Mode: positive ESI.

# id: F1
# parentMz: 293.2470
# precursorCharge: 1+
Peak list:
ion 55.055: 11 (C4H7+)
ion 67.055: 56 (C5H7+)
ion 69.071: 10 (C5H9+)
ion 79.055: 9 (C6H7+)
ion 81.070: 100 (C6H9+)
ion 93.070: 12 (C7H9+)
ion 95.086: 89 (C7H11+)
ion 97.102: 8 (C7H13+)
ion 107.086: 17 (C8H11+)
ion 108.081: 20
ion 109.102: 43 (C8H13+)
ion 119.086: 10 (C9H11+)
ion 121.102: 15 (C9H13+)
ion 123.117: 37 (C9H15+)
ion 131.085: 9 (C10H11+)
ion 133.101: 9 (C10H13+)
ion 135.117: 14 (C10H15+)
ion 147.117: 10 (C11H15+)
ion 149.133: 13 (C11H17+)
ion 151.112: 13 (C10H15O+)
ion 159.117: 12 (C12H15+)
ion 161.133: 8 (C12H17+)
ion 163.112: 12 (C11H15O+)
ion 168.102: 63
ion 173.133: 9
ion 177.127: 8 (C12H17O+)
ion 275.203: 8
ion 293.248: 18 (precursor)
Interpretation: Composition C19H33O2+; not identified further. Observed at 327 s.

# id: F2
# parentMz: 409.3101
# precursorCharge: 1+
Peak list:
ion 55.055: 5 (C4H7+)
ion 69.070: 8 (C5H9+)
ion 81.070: 17 (C6H9+)
ion 93.070: 9 (C7H9+)
ion 94.871: 6
ion 95.086: 17 (C7H11+)
ion 107.086: 20 (C8H11+)
ion 109.102: 17 (C8H13+)
ion 112.899: 8
ion 119.085: 9 (C9H11+)
ion 121.101: 11 (C9H13+)
ion 131.085: 7 (C10H11+)
ion 133.101: 12 (C10H13+)
ion 145.101: 10 (C11H13+)
ion 149.132: 16 (C11H17+)
ion 157.101: 28 (C12H13+)
ion 159.117: 11 (C12H15+)
ion 163.148: 14 (C12H19+)
ion 169.099: 6
ion 173.133: 11 (C13H17+)
ion 213.164: 10 (C16H21+)
ion 239.187: 8
ion 391.299: 11 (C28H39O+ (H2O lost))
ion 409.310: 100 (precursor)
Interpretation: Composition C28H41O2+; not identified further. Class: Steroids and steroid derivatives. Observed at 299 s.
Structure candidates for C28H40O2 [M+H]+, most likely first: C=C(CCC1(C)OC2C3CC1C21CCC2C(=CC=C4CC(O)CCC42C)C31)C(C)C 13%; other 87%

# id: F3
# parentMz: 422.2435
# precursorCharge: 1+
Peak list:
ion 95.086: 3
ion 108.081: 2
ion 126.092: 2
ion 130.065: 100 (C9H8N+)
ion 131.069: 3
ion 150.091: 3
ion 168.102: 29 (C9H14NO2+)
ion 180.102: 18 (C10H14NO2+)
ion 275.176: 3
ion 293.185: 17 (C16H25N2O3+)
ion 293.213: 2
Interpretation: Likely formula C25H31N3O3 ([M+H]+, ion C25H32N3O3+). Observed at 293 s.

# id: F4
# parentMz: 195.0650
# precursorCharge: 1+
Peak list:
ion 56.966: 7
ion 57.071: 24
ion 58.066: 33
ion 60.081: 6
ion 72.938: 6
ion 81.070: 9 (C6H9+)
ion 84.960: 7
ion 93.070: 18 (C7H9+)
ion 95.086: 8 (C7H11+ (C3O4 lost))
ion 113.964: 19
ion 116.968: 7
ion 131.974: 11
ion 134.142: 5
ion 135.044: 100 (C8H7O2+ (C2H4O2 lost))
ion 135.117: 22
ion 136.047: 15
ion 138.067: 6
ion 139.039: 11 (C7H7O3+ (C3H4O lost))
ion 149.060: 43 (C9H9O2+ (CH2O2 lost))
ion 177.054: 40 (C10H9O3+ (H2O lost))
ion 177.128: 14
ion 195.065: 74 (precursor)
Interpretation: Composition C10H11O4+; not identified further. Observed at 283 s.
Structure candidates for C10H10O4 [M+H]+, most likely first: 2-(4-hydroxy-2,3-dihydro-1-benzofuran-2-yl)acetic acid, O=C(O)CC1Cc2c(O)cccc2O1 10%; other 90%

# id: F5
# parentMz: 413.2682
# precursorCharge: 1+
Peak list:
ion 67.055: 7 (C5H7+)
ion 81.071: 19 (C6H9+)
ion 93.070: 12 (C7H9+)
ion 95.086: 14 (C7H11+)
ion 105.070: 8 (C8H9+)
ion 107.086: 11 (C8H11+)
ion 109.102: 14 (C8H13+)
ion 111.008: 10 (C5H3O3+)
ion 119.086: 13 (C9H11+)
ion 121.102: 9 (C9H13+)
ion 133.102: 9 (C10H13+)
ion 135.117: 11 (C10H15+)
ion 141.055: 17 (C7H9O3+)
ion 145.101: 19 (C11H13+)
ion 147.117: 17 (C11H15+)
ion 149.132: 15 (C11H17+)
ion 159.117: 23 (C12H15+)
ion 161.133: 36 (C12H17+)
ion 163.149: 8 (C12H19+)
ion 173.133: 19 (C13H17+)
ion 175.149: 17 (C13H19+)
ion 185.132: 8 (C14H17+)
ion 199.148: 6 (C15H19+)
ion 213.164: 7 (C16H21+)
ion 255.211: 100 (C19H27+)
ion 256.214: 9
ion 315.196: 9 (C20H27O3+ (C6H10O lost))
ion 395.254: 29
Interpretation: Composition C26H37O4+; not identified further. Observed at 290 s.

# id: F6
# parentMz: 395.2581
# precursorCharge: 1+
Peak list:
ion 81.071: 13 (C6H9+)
ion 93.070: 9 (C7H9+)
ion 95.086: 8 (C7H11+)
ion 105.070: 7 (C8H9+)
ion 107.086: 8 (C8H11+)
ion 109.102: 7 (C8H13+)
ion 111.008: 8 (C5H3O3+)
ion 119.086: 7 (C9H11+)
ion 121.101: 8 (C9H13+)
ion 123.117: 5 (C9H15+)
ion 133.102: 13 (C10H13+)
ion 135.117: 17 (C10H15+)
ion 141.055: 10 (C7H9O3+)
ion 145.101: 11 (C11H13+)
ion 147.117: 14 (C11H15+)
ion 149.132: 10 (C11H17+)
ion 159.117: 21 (C12H15+)
ion 161.132: 35 (C12H17+)
ion 173.133: 13 (C13H17+)
ion 175.148: 9 (C13H19+)
ion 199.148: 6 (C15H19+)
ion 201.165: 7 (C15H21+)
ion 219.102: 5 (C13H15O3+)
ion 253.195: 4 (C19H25+)
ion 255.210: 100 (C19H27+)
ion 256.215: 11
ion 377.247: 5 (C26H33O2+ (H2O lost))
ion 395.256: 39 (precursor)
Interpretation: Composition C26H35O3+; not identified further. Another ion of the same compound would help confirm this. Observed at 292 s.

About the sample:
Sample origin: Rattus norvegicus
Instrument: Q Exactive
Study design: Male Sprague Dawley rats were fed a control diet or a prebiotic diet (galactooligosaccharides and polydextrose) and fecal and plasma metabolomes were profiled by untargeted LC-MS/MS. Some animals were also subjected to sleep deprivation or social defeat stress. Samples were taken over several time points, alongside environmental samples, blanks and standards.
This injection: latitude and longitude as deposited: 42.06 N, 87.67 W; material: feces; treatment: prebiotic diet (GOS and polydextrose); method: C18 reverse phase, positive mode, Q Exactive; sleep: sleep deprivation; time: time point 3; strain: Sprague Dawley; extract: methanol-water methanol-water (1:1)
Data set: ONR Primary - Stool and Plasma
Accession: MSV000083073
